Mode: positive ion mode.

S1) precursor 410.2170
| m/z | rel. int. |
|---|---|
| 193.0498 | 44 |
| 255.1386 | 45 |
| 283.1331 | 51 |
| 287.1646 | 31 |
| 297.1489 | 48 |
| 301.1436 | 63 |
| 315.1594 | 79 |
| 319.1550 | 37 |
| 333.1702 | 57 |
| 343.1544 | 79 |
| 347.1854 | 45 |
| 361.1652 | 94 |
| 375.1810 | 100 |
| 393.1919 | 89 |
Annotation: Ion C21H32NO7+, likely [M+NH4]+ of C21H28O7; structure open. (p = 0.95). tR 491 s.
Peaks: 393.1919 C21H29O7+ (loss of NH3); 375.1810 C21H27O6+ (loss of H2O + NH3); 361.1652 C20H25O6+ (loss of CH7NO); 347.1854 C20H27O5+ (loss of CH5NO2); 343.1544 C20H23O5+ (loss of CH9NO2); 333.1702 C19H25O5+ (loss of C2H7NO2); 319.1550 C18H23O5+ (loss of C3H9NO2); 315.1594 C19H23O4+ (loss of C2H9NO3); 301.1436 C18H21O4+; 297.1489 C19H21O3+; 287.1646 C18H23O3+; 283.1331 C18H19O3+; 193.0498 C10H9O4+

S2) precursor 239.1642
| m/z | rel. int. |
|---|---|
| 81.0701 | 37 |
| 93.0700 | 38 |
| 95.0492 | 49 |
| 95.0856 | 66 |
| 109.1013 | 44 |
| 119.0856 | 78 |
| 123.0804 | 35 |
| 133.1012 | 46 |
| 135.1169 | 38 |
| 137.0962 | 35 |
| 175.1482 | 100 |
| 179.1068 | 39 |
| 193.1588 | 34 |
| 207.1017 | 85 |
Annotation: Composition C14H23O3+; not identified further. (p = 1.00). tR 492 s.
Peaks: 193.1588 C13H21O+ (loss of CH2O2); 179.1068 C11H15O2+ (loss of C3H8O); 175.1482 C13H19+ (loss of CH2O2 + H2O); 137.0962 C9H13O+; 135.1169 C10H15+; 133.1012 C10H13+; 123.0804 C8H11O+; 119.0856 C9H11+; 109.1013 C8H13+; 95.0856 C7H11+; 95.0492 C6H7O+; 93.0700 C7H9+; 81.0701 C6H9+

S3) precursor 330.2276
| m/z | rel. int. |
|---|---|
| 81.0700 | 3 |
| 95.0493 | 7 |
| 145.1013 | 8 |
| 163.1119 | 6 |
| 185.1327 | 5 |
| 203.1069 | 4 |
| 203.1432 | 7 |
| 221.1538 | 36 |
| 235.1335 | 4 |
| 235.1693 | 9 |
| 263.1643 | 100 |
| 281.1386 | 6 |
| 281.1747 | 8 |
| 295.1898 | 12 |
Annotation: Ion C17H32NO5+, likely [M+NH4]+ of C17H28O5; structure open. (p = 0.98). tR 492 s.
Peaks: 295.1898 C17H27O4+ (loss of H2O + NH3); 281.1747 C16H25O4+ (loss of CH7NO); 263.1643 C16H23O3+ (loss of CH9NO2); 235.1693 C15H23O2+ (loss of C2H9NO3); 235.1335 C14H19O3+ (loss of C3H13NO2); 221.1538 C14H21O2+; 203.1432 C14H19O+; 185.1327 C14H17+; 163.1119 C11H15O+; 145.1013 C11H13+; 95.0493 C6H7O+

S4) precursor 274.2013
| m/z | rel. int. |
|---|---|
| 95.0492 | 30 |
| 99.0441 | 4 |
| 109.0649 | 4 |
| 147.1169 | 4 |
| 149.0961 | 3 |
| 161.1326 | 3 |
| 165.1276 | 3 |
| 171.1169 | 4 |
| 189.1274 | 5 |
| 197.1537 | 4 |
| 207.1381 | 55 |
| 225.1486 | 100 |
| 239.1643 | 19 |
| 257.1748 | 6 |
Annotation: Composition C14H28NO4+; not identified further. (p = 1.00). tR 493 s.
Peaks: 257.1748 C14H25O4+ (loss of NH3); 239.1643 C14H23O3+ (loss of H2O + NH3); 225.1486 C13H21O3+ (loss of CH7NO); 207.1381 C13H19O2+ (loss of CH9NO2); 197.1537 C12H21O2+ (loss of C2H7NO2); 189.1274 C13H17O+ (loss of CH11NO3); 147.1169 C11H15+; 95.0492 C6H7O+

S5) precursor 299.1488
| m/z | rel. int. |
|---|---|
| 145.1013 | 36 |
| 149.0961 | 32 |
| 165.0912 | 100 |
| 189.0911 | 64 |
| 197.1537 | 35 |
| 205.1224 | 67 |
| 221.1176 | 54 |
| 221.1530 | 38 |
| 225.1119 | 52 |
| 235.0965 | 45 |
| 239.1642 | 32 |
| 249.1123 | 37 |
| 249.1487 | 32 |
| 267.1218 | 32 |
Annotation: Ion C15H23O6+, likely [M+H]+ of C15H22O6; structure open. (p = 0.95). tR 493 s.
Peaks: 249.1123 C14H17O4+ (loss of CH6O2); 235.0965 C13H15O4+ (loss of C2H8O2); 225.1119 C12H17O4+ (loss of C3H6O2); 221.1530 C14H21O2+ (loss of CH2O4); 221.1176 C13H17O3+ (loss of C2H6O3); 205.1224 C13H17O2+ (loss of C2H6O4); 197.1537 C12H21O2+; 189.0911 C12H13O2+; 165.0912 C10H13O2+; 149.0961 C10H13O+; 145.1013 C11H13+

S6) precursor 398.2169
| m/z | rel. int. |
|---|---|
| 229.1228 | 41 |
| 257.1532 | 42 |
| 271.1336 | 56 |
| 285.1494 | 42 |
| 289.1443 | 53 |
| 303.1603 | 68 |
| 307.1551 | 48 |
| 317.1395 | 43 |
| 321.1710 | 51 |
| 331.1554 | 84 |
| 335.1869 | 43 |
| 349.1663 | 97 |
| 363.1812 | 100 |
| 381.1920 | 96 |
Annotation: Ion C20H32NO7+, likely [M+NH4]+ of C20H28O7; structure open. (p = 0.98). tR 493 s.
Peaks: 381.1920 C20H29O7+ (loss of NH3); 363.1812 C20H27O6+ (loss of H2O + NH3); 317.1395 C18H21O5+ (loss of C2H11NO2); 307.1551 C17H23O5+ (loss of C3H9NO2); 303.1603 C18H23O4+ (loss of C2H9NO3); 289.1443 C17H21O4+; 285.1494 C18H21O3+; 271.1336 C17H19O3+; 257.1532 C17H21O2+

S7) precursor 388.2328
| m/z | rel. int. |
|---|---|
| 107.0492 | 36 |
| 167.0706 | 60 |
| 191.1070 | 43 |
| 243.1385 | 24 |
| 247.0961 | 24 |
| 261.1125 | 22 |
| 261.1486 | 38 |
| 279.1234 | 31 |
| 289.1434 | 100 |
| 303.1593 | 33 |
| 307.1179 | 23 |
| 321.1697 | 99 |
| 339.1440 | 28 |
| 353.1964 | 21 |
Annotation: Ion C19H34NO7+, likely [M+NH4]+ of C19H30O7; structure open. (p = 0.97). tR 493 s.
Peaks: 353.1964 C19H29O6+ (loss of H2O + NH3); 321.1697 C18H25O5+ (loss of CH9NO2); 303.1593 C18H23O4+ (loss of CH11NO3); 289.1434 C17H21O4+ (loss of C2H13NO3); 261.1486 C16H21O3+; 243.1385 C16H19O2+; 191.1070 C12H15O2+; 167.0706 C9H11O3+; 107.0492 C7H7O+

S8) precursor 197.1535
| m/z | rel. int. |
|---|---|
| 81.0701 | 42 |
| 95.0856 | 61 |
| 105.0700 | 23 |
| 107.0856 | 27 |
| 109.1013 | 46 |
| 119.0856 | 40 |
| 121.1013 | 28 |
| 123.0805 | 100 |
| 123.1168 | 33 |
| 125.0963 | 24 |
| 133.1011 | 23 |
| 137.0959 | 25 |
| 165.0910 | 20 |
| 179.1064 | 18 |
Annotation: Composition C12H21O2+; not identified further. (p = 1.00). tR 495 s.
Peaks: 137.0959 C9H13O+ (loss of C3H8O); 133.1011 C10H13+ (loss of C2H8O2); 125.0963 C8H13O+ (loss of C4H8O); 123.1168 C9H15+ (loss of C3H6O2); 123.0805 C8H11O+ (loss of C4H10O); 121.1013 C9H13+ (loss of C3H8O2); 119.0856 C9H11+ (loss of C3H10O2); 109.1013 C8H13+ (loss of C4H8O2); 107.0856 C8H11+ (loss of C4H10O2); 105.0700 C8H9+ (loss of C4H12O2); 95.0856 C7H11+; 81.0701 C6H9+

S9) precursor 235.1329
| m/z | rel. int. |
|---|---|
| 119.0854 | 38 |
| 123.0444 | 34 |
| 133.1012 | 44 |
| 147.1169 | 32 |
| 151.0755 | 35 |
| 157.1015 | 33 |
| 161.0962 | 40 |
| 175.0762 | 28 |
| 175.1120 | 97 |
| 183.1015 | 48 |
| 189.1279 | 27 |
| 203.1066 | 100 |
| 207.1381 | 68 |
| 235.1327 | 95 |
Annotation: Composition C14H19O3+; not identified further. (p = 1.00). tR 495 s.
Peaks: 235.1327 precursor; 207.1381 C13H19O2+ (loss of CO); 203.1066 C13H15O2+ (loss of CH4O); 189.1279 C13H17O+ (loss of CH2O2); 183.1015 C10H15O3+ (loss of C4H4); 175.1120 C12H15O+ (loss of C2H4O2); 175.0762 C11H11O2+ (loss of C3H8O); 161.0962 C11H13O+ (loss of C3H6O2); 157.1015 C12H13+ (loss of C2H6O3); 151.0755 C9H11O2+ (loss of C5H8O); 147.1169 C11H15+ (loss of C3H4O3); 133.1012 C10H13+; 123.0444 C7H7O2+; 119.0854 C9H11+

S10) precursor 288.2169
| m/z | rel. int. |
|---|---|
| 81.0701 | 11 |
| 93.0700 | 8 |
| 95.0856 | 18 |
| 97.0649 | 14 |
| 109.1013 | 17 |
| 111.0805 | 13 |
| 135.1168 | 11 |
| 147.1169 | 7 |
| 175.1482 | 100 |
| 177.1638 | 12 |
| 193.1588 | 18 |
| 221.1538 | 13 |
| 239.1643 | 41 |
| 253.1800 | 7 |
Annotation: Composition C15H30NO4+; not identified further. (p = 1.00). tR 496 s.
Peaks: 253.1800 C15H25O3+ (loss of H2O + NH3); 239.1643 C14H23O3+ (loss of CH7NO); 221.1538 C14H21O2+ (loss of CH9NO2); 193.1588 C13H21O+ (loss of C2H9NO3); 177.1638 C13H21+; 175.1482 C13H19+; 147.1169 C11H15+; 135.1168 C10H15+; 111.0805 C7H11O+; 109.1013 C8H13+; 97.0649 C6H9O+; 95.0856 C7H11+; 93.0700 C7H9+; 81.0701 C6H9+

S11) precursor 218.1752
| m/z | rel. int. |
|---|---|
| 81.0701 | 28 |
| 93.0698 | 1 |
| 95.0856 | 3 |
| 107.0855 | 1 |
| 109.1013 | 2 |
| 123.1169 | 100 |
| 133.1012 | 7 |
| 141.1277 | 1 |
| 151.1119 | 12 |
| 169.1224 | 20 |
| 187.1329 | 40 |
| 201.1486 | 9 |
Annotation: Composition C11H24NO3+; not identified further. (p = 1.00). tR 497 s.
Peaks: 201.1486 C11H21O3+ (loss of NH3); 187.1329 C10H19O3+ (loss of CH5N); 169.1224 C10H17O2+ (loss of CH7NO); 151.1119 C10H15O+ (loss of CH9NO2); 133.1012 C10H13+ (loss of CH11NO3); 123.1169 C9H15+ (loss of C2H9NO3); 81.0701 C6H9+

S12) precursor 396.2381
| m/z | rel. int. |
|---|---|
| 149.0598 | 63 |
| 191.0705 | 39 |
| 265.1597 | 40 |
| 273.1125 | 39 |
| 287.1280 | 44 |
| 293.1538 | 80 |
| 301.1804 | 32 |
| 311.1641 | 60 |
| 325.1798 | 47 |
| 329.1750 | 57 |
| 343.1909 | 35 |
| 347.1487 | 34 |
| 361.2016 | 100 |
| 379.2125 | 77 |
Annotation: Ion C21H34NO6+, likely [M+NH4]+ of C21H30O6; structure open. (p = 0.96). tR 498 s.
Peaks: 379.2125 C21H31O6+ (loss of NH3); 361.2016 C21H29O5+ (loss of H2O + NH3); 343.1909 C21H27O4+ (loss of 2 H2O + NH3); 329.1750 C20H25O4+ (loss of CH9NO2); 325.1798 C21H25O3+ (loss of H9NO3); 311.1641 C20H23O3+ (loss of CH11NO3); 301.1804 C19H25O3+ (loss of C2H9NO3); 293.1538 C20H21O2+; 265.1597 C19H21O+; 191.0705 C11H11O3+; 149.0598 C9H9O2+

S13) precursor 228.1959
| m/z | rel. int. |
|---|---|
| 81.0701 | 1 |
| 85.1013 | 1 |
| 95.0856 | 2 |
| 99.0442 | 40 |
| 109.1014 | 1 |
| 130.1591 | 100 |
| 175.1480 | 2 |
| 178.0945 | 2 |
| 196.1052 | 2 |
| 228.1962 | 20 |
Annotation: Ion C13H26NO2+, likely [M+H]+ of C13H25NO2; structure open. (p = 0.90). tR 498 s.
Peaks: 228.1962 precursor; 130.1591 C8H20N+ (loss of C5H6O2); 99.0442 C5H7O2+
Possible structures for C13H25NO2 [M+H]+ (probability): N-octyl-4-oxopentanamide, CCCCCCCCNC(=O)CCC(C)=O, p=35%; none of these, p=65%

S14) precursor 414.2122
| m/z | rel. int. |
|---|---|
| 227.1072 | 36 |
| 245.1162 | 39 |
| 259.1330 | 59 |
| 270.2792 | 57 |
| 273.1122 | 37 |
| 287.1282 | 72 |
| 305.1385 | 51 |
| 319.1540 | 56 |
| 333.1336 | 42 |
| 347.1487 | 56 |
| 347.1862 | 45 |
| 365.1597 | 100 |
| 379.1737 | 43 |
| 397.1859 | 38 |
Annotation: Ion C20H32NO8+, likely [M+NH4]+ of C20H28O8; structure open. (p = 0.94). tR 499 s.
Peaks: 397.1859 C20H29O8+ (loss of NH3); 365.1597 C19H25O7+ (loss of CH7NO); 347.1487 C19H23O6+ (loss of CH9NO2); 333.1336 C18H21O6+ (loss of C2H11NO2); 319.1540 C18H23O5+ (loss of C2H9NO3); 305.1385 C17H21O5+; 287.1282 C17H19O4+; 227.1072 C15H15O2+

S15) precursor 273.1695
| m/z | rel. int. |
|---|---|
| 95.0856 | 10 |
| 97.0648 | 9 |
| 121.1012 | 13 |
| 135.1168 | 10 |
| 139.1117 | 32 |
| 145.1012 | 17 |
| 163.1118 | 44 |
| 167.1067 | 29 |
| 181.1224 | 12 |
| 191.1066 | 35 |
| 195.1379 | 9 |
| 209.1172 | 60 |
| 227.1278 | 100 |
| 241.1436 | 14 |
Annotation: Ion C14H25O5+, likely [M+H]+ of C14H24O5; structure open. (p = 1.00). tR 501 s.
Peaks: 241.1436 C13H21O4+ (loss of CH4O); 227.1278 C12H19O4+ (loss of C2H6O); 209.1172 C12H17O3+ (loss of C2H8O2); 195.1379 C12H19O2+ (loss of C2H6O3); 191.1066 C12H15O2+ (loss of C2H10O3); 181.1224 C11H17O2+ (loss of C3H8O3); 167.1067 C10H15O2+; 163.1118 C11H15O+; 145.1012 C11H13+; 139.1117 C9H15O+; 135.1168 C10H15+; 121.1012 C9H13+; 97.0648 C6H9O+; 95.0856 C7H11+

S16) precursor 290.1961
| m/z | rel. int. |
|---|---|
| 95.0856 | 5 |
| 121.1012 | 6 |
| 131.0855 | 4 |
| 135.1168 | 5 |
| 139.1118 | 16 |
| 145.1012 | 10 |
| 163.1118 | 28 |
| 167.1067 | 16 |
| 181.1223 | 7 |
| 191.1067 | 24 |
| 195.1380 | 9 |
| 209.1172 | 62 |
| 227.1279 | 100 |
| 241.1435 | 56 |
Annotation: Composition C14H28NO5+; not identified further. (p = 1.00). tR 501 s.
Peaks: 241.1435 C13H21O4+ (loss of CH7NO); 227.1279 C12H19O4+ (loss of C2H9NO); 209.1172 C12H17O3+ (loss of C2H11NO2); 195.1380 C12H19O2+ (loss of C2H9NO3); 191.1067 C12H15O2+ (loss of C2H13NO3); 181.1223 C11H17O2+; 163.1118 C11H15O+; 145.1012 C11H13+; 139.1118 C9H15O+; 135.1168 C10H15+; 131.0855 C10H11+; 121.1012 C9H13+; 95.0856 C7H11+

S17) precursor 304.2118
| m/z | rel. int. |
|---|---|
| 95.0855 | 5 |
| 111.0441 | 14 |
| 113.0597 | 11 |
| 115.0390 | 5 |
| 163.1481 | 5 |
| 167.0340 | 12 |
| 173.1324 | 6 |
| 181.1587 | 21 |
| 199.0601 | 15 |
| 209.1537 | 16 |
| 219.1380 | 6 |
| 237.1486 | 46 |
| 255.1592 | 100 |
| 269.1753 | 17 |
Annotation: Ion C15H30NO5+, likely [M+NH4]+ of C15H26O5; structure open. (p = 0.98). tR 501 s.
Peaks: 269.1753 C15H25O4+ (loss of H2O + NH3); 255.1592 C14H23O4+ (loss of CH7NO); 237.1486 C14H21O3+ (loss of CH9NO2); 219.1380 C14H19O2+ (loss of CH11NO3); 209.1537 C13H21O2+ (loss of C2H9NO3); 181.1587 C12H21O+; 173.1324 C13H17+; 163.1481 C12H19+; 115.0390 C5H7O3+; 113.0597 C6H9O2+; 111.0441 C6H7O2+; 95.0855 C7H11+

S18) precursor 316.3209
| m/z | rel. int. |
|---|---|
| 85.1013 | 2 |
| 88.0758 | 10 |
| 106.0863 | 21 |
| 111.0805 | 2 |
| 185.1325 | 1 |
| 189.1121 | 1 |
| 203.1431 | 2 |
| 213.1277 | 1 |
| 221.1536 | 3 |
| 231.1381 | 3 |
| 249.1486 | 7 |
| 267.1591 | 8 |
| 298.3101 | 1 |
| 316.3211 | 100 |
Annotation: Composition C19H42NO2+; not identified further. (p = 0.91). tR 502 s.
Peaks: 316.3211 precursor; 298.3101 C19H40NO+ (loss of H2O); 111.0805 C7H11O+; 85.1013 C6H13+

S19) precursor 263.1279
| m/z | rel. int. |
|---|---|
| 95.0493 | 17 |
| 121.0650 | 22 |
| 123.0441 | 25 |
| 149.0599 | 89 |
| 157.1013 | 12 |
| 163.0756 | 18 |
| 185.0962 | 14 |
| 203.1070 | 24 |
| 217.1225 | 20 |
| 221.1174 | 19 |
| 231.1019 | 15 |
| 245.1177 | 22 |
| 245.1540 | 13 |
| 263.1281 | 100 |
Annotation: Composition C15H19O4+; not identified further. (p = 1.00). tR 504 s.
Peaks: 263.1281 precursor; 245.1177 C15H17O3+ (loss of H2O); 231.1019 C14H15O3+ (loss of CH4O); 221.1174 C13H17O3+ (loss of C2H2O); 217.1225 C14H17O2+ (loss of CH2O2); 203.1070 C13H15O2+ (loss of C2H4O2); 185.0962 C13H13O+ (loss of C2H6O3); 163.0756 C10H11O2+; 157.1013 C12H13+; 149.0599 C9H9O2+; 123.0441 C7H7O2+; 121.0650 C8H9O+; 95.0493 C6H7O+

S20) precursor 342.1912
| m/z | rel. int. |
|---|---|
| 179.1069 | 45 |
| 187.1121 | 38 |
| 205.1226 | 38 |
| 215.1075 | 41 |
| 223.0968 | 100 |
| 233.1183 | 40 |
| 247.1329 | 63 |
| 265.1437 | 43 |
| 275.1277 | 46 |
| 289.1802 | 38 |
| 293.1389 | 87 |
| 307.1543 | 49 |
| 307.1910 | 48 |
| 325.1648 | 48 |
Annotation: Composition C17H28NO6+; not identified further. (p = 0.99). tR 504 s.
Peaks: 325.1648 C17H25O6+ (loss of NH3); 307.1543 C17H23O5+ (loss of H2O + NH3); 293.1389 C16H21O5+ (loss of CH7NO); 275.1277 C16H19O4+ (loss of CH9NO2); 265.1437 C15H21O4+ (loss of C2H7NO2); 247.1329 C15H19O3+ (loss of C2H9NO3); 233.1183 C14H17O3+; 223.0968 C12H15O4+; 215.1075 C14H15O2+; 205.1226 C13H17O2+; 187.1121 C13H15O+; 179.1069 C11H15O2+

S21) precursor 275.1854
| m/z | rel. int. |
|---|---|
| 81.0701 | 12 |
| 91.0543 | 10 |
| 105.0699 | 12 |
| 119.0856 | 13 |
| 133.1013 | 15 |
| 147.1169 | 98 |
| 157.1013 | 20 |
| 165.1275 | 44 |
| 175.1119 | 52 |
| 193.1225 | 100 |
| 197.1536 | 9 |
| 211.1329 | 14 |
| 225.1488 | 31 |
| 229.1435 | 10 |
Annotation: Ion C14H27O5+, likely [M+H]+ of C14H26O5; structure open. (p = 1.00). tR 507 s.
Peaks: 229.1435 C12H21O4+ (loss of C2H6O); 225.1488 C13H21O3+ (loss of CH6O2); 211.1329 C12H19O3+ (loss of C2H8O2); 197.1536 C12H21O2+ (loss of C2H6O3); 193.1225 C12H17O2+ (loss of C2H10O3); 175.1119 C12H15O+; 165.1275 C11H17O+; 157.1013 C12H13+; 147.1169 C11H15+; 133.1013 C10H13+; 119.0856 C9H11+; 105.0699 C8H9+; 91.0543 C7H7+; 81.0701 C6H9+
Possible structures for C14H26O5 [M+H]+ (probability): dimethyl 3-hydroxydodecanedioate, COC(=O)CCCCCCCCC(O)CC(=O)OC, p=18%; none of these, p=82%

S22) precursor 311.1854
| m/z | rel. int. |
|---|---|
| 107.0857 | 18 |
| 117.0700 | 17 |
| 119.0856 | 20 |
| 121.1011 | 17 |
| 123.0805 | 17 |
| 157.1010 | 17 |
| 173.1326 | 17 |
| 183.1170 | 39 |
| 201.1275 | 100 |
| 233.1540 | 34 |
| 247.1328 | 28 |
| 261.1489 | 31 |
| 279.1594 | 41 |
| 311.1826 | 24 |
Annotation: Composition C17H27O5+; not identified further. (p = 1.00). tR 507 s.
Peaks: 311.1826 precursor; 279.1594 C16H23O4+ (loss of CH4O); 261.1489 C16H21O3+ (loss of CH6O2); 247.1328 C15H19O3+ (loss of C2H8O2); 233.1540 C15H21O2+ (loss of C2H6O3); 201.1275 C14H17O+; 183.1170 C14H15+; 173.1326 C13H17+; 157.1010 C12H13+; 123.0805 C8H11O+; 121.1011 C9H13+; 119.0856 C9H11+; 117.0700 C9H9+; 107.0857 C8H11+

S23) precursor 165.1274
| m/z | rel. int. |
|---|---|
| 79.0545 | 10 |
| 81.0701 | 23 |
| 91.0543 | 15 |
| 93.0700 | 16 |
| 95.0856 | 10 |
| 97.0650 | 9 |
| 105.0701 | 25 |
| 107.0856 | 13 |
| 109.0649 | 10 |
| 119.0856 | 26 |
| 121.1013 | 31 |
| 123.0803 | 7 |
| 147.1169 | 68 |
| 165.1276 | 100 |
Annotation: Composition C11H17O+; not identified further. (p = 1.00). tR 508 s.
Peaks: 165.1276 precursor; 147.1169 C11H15+ (loss of H2O); 123.0803 C8H11O+ (loss of C3H6); 121.1013 C9H13+ (loss of C2H4O); 119.0856 C9H11+ (loss of C2H6O); 109.0649 C7H9O+ (loss of C4H8); 107.0856 C8H11+ (loss of C3H6O); 105.0701 C8H9+ (loss of C3H8O); 97.0650 C6H9O+ (loss of C5H8); 95.0856 C7H11+ (loss of C4H6O); 93.0700 C7H9+ (loss of C4H8O); 91.0543 C7H7+ (loss of C4H10O); 81.0701 C6H9+ (loss of C5H8O); 79.0545 C6H7+ (loss of C5H10O)

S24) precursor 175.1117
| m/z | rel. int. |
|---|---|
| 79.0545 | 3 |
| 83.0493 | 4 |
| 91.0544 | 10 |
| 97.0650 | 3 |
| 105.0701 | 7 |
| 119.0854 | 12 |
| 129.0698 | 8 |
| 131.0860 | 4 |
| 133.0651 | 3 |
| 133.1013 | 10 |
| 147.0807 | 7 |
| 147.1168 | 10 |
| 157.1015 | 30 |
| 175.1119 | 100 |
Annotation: Composition C12H15O+; not identified further. (p = 1.00). tR 509 s.
Peaks: 175.1119 precursor; 157.1015 C12H13+ (loss of H2O); 147.1168 C11H15+ (loss of CO); 147.0807 C10H11O+ (loss of C2H4); 133.1013 C10H13+ (loss of C2H2O); 133.0651 C9H9O+ (loss of C3H6); 131.0860 C10H11+ (loss of C2H4O); 129.0698 C10H9+ (loss of C2H6O); 119.0854 C9H11+ (loss of C3H4O); 105.0701 C8H9+ (loss of C4H6O); 97.0650 C6H9O+ (loss of C6H6); 91.0544 C7H7+ (loss of C5H8O); 83.0493 C5H7O+ (loss of C7H8); 79.0545 C6H7+ (loss of C6H8O)

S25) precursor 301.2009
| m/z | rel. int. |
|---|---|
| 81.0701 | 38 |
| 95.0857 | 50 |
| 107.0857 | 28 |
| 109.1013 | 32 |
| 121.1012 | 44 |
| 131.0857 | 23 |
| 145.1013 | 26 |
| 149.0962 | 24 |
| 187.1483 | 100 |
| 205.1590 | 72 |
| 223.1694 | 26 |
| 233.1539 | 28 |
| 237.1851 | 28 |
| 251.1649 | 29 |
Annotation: Ion C16H29O5+, likely [M+H]+ of C16H28O5; structure open. (p = 0.96). tR 509 s.
Peaks: 251.1649 C15H23O3+ (loss of CH6O2); 237.1851 C15H25O2+ (loss of CH2O2 + H2O); 233.1539 C15H21O2+ (loss of CH8O3); 223.1694 C14H23O2+ (loss of C2H6O3); 205.1590 C14H21O+ (loss of C2H8O4); 187.1483 C14H19+; 149.0962 C10H13O+; 145.1013 C11H13+; 131.0857 C10H11+; 121.1012 C9H13+; 109.1013 C8H13+; 107.0857 C8H11+; 95.0857 C7H11+; 81.0701 C6H9+

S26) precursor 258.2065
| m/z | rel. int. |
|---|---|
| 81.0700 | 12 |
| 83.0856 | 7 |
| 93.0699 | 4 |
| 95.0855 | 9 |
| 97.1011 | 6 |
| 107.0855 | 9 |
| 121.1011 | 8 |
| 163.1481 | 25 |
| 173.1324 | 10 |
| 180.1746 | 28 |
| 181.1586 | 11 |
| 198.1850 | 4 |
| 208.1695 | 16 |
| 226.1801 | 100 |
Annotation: Composition C14H28NO3+; not identified further. Class: Fatty Acyls. (p = 1.00). tR 510 s.
Peaks: 226.1801 C13H24NO2+ (loss of CH4O); 208.1695 C13H22NO+ (loss of CH6O2); 198.1850 C12H24NO+ (loss of C2H4O2); 181.1586 C12H21O+ (loss of C2H7NO2); 180.1746 C12H22N+ (loss of C2H6O3); 173.1324 C13H17+ (loss of CH11NO3); 163.1481 C12H19+ (loss of C2H9NO3); 121.1011 C9H13+; 107.0855 C8H11+; 97.1011 C7H13+; 95.0855 C7H11+; 93.0699 C7H9+; 83.0856 C6H11+; 81.0700 C6H9+

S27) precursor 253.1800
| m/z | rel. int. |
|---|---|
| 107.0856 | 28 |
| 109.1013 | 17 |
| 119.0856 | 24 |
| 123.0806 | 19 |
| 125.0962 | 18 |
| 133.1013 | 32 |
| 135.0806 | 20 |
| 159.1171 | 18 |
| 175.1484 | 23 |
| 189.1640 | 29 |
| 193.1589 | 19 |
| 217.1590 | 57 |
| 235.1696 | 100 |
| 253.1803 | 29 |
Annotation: Ion C15H25O3+, likely [M+H]+ of C15H24O3; structure open. (p = 0.86). tR 510 s.
Peaks: 253.1803 precursor; 235.1696 C15H23O2+ (loss of H2O); 217.1590 C15H21O+ (loss of 2 H2O); 193.1589 C13H21O+ (loss of C2H4O2); 189.1640 C14H21+ (loss of CH2O2 + H2O); 175.1484 C13H19+ (loss of C2H6O3); 159.1171 C12H15+ (loss of C3H10O3); 135.0806 C9H11O+; 133.1013 C10H13+; 125.0962 C8H13O+; 123.0806 C8H11O+; 119.0856 C9H11+; 109.1013 C8H13+; 107.0856 C8H11+

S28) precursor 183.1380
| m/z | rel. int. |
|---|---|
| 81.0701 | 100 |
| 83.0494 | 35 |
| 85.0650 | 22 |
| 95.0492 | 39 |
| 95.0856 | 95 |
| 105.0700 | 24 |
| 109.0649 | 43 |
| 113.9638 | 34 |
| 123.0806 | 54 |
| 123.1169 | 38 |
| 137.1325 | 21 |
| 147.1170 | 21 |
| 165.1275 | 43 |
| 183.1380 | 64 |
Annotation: Composition C11H19O2+; not identified further. (p = 1.00). tR 511 s.
Peaks: 183.1380 precursor; 165.1275 C11H17O+ (loss of H2O); 147.1170 C11H15+ (loss of 2 H2O); 137.1325 C10H17+ (loss of CH2O2); 123.1169 C9H15+ (loss of C2H4O2); 123.0806 C8H11O+ (loss of C3H8O); 109.0649 C7H9O+ (loss of C4H10O); 105.0700 C8H9+ (loss of C3H10O2); 95.0856 C7H11+ (loss of C4H8O2); 95.0492 C6H7O+ (loss of C5H12O); 85.0650 C5H9O+ (loss of C6H10O); 83.0494 C5H7O+; 81.0701 C6H9+

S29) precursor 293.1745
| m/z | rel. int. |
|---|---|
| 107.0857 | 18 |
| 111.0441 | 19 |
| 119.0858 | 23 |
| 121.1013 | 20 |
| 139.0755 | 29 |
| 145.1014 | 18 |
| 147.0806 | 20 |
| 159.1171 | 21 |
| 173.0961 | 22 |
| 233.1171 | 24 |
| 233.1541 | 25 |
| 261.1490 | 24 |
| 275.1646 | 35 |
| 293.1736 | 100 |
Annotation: Composition C17H25O4+; not identified further. (p = 1.00). tR 511 s.
Peaks: 293.1736 precursor; 275.1646 C17H23O3+ (loss of H2O); 261.1490 C16H21O3+ (loss of CH4O); 233.1541 C15H21O2+ (loss of C2H4O2); 233.1171 C14H17O3+ (loss of C3H8O); 173.0961 C12H13O+; 159.1171 C12H15+; 147.0806 C10H11O+; 145.1014 C11H13+; 139.0755 C8H11O2+; 121.1013 C9H13+; 119.0858 C9H11+; 111.0441 C6H7O2+; 107.0857 C8H11+

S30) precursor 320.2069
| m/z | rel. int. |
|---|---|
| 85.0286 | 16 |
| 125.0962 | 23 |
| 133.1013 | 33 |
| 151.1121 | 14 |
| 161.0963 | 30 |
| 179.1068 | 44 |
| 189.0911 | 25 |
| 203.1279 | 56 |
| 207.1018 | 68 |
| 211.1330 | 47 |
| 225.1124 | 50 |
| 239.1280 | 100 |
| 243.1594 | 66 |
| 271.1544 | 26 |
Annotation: Ion C15H30NO6+, likely [M+NH4]+ of C15H26O6; structure open. (p = 0.99). tR 512 s.
Peaks: 271.1544 C14H23O5+ (loss of CH7NO); 243.1594 C13H23O4+ (loss of C2H7NO2); 239.1280 C13H19O4+ (loss of C2H11NO2); 225.1124 C12H17O4+ (loss of C3H13NO2); 211.1330 C12H19O3+; 207.1018 C12H15O3+; 203.1279 C10H19O4+; 189.0911 C12H13O2+; 161.0963 C11H13O+; 151.1121 C10H15O+; 133.1013 C10H13+; 125.0962 C8H13O+; 85.0286 C4H5O2+

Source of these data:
Mass spectrometer: Q Exactive
Preparation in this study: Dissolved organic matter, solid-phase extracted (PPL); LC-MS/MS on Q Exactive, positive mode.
Study design: Dissolved organic matter samples were analysed by LC-MS/MS as part of an inter-laboratory comparison. Sample types appear to be A, M and mixtures of A with M at different proportions, with triplicate runs.
Material: dissolved organic matter
Method: Q Exactive, positive mode, MS2
Study: DOM Interlab-LCMS Lab1
